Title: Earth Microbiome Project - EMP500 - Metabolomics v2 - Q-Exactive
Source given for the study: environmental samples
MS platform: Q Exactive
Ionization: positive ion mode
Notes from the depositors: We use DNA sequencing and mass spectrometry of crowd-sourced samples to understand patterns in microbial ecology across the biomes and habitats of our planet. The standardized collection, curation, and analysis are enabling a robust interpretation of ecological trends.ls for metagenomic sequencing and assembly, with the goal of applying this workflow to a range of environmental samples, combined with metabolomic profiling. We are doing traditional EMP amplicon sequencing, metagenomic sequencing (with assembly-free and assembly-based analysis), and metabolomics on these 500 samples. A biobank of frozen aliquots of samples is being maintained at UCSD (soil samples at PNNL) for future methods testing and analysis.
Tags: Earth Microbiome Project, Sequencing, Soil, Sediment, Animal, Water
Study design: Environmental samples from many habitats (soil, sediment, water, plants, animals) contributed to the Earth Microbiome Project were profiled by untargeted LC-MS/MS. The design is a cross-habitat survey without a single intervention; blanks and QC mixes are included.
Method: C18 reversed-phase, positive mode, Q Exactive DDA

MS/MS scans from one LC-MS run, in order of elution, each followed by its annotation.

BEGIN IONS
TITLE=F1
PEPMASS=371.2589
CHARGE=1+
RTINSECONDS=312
81.0699 33 C6H9+
95.0854 62 C7H11+
107.0853 19 C8H11+
121.1013 18
133.1011 17 C10H13+
135.1167 12
145.1012 14 C11H13+
157.1012 31 C12H13+
159.1166 21 C12H15+
173.1325 11 C13H17+
175.1110 13
335.2349 27
353.2473 87 C24H33O2+ (loss of H2O)
371.2591 100 C24H35O3+ (precursor)
END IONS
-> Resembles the [M+H-H2O]+ spectrum of Deoxycholic acid (CC(CCC(=O)O)C1CCC2C3CCC4CC(O)CCC4(C)C3CC(O)C12C, m/z 375.2894); the precursor differs by -H4. 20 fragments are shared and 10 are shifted. Ion formula C24H35O3+. The formula is firmer than the structure.

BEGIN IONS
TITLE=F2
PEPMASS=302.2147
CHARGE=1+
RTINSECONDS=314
67.0546 18 C5H7+
69.0702 19 C5H9+
81.0700 48 C6H9+
83.0856 19 C6H11+
95.0855 49 C7H11+
107.0855 14 C8H11+
109.1012 46 C8H13+
119.0855 14 C9H11+
123.1167 16 C9H15+
133.1010 22 C10H13+
165.1638 100 C12H21+
189.1636 67 C14H21+
207.1742 28 C14H23O+ (loss of C2H9NOS)
285.1883 14 C16H29O2S+ (loss of NH3)
END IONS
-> Tentative composition C16H32NO2S+. Confidence 0.81.

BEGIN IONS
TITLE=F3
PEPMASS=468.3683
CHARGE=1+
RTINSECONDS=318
95.0855 12 C7H11+
107.0855 12 C8H11+
109.1009 10 C8H13+
119.0854 9 C9H11+
121.1012 10
133.1008 16 C10H13+
145.1009 11 C11H13+
159.1171 15 C12H15+
161.1326 16 C12H17+
173.1328 10 C13H17+
289.2168 11
303.2320 15
397.3102 42 C27H41O2+ (loss of H9NO3)
415.3205 100 C27H43O3+ (loss of 2 H2O + NH3)
END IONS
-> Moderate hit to trihydroxycholestanoic acid, CC(CCCC(C)C1CCC2C3C(O)CC4CC(O)CCC4(C)C3CC(O)C12C)C(=O)O; C27H46O5 as [M+NH4]+. The formula is firmer than the structure. (Steroids and steroid derivatives)

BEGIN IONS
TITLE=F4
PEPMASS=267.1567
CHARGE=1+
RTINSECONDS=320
67.0545 50 C5H7+
69.0701 33 C5H9+
81.0700 71 C6H9+
83.0855 28 C6H11+
93.0698 28 C7H9+
95.0855 88 C7H11+
97.1010 28 C7H13+
109.1011 46 C8H13+
121.1011 41
135.1168 69
149.1326 36 C11H17+
217.1949 30
249.2210 48
267.1553 100 C13H24NaO4+ (precursor)
END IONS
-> The ion is C13H24NaO4+. This ion alone may not settle the call. Confidence 0.95.

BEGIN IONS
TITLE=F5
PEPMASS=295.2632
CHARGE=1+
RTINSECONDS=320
67.0546 60 C5H7+
79.0544 26 C6H7+
81.0700 100 C6H9+
93.0699 41 C7H9+
95.0855 89 C7H11+
107.0855 47 C8H11+
109.1012 52 C8H13+
121.1011 71
135.1168 56
149.1326 33 C11H17+
259.2421 74 C19H31+ (loss of 2 H2O)
277.2162 46
277.2524 55 C19H33O+ (loss of H2O)
295.2633 27 C19H35O2+ (precursor)
END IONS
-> The ion is C19H35O2+. Class: Fatty Acyls. Confidence 1.00.
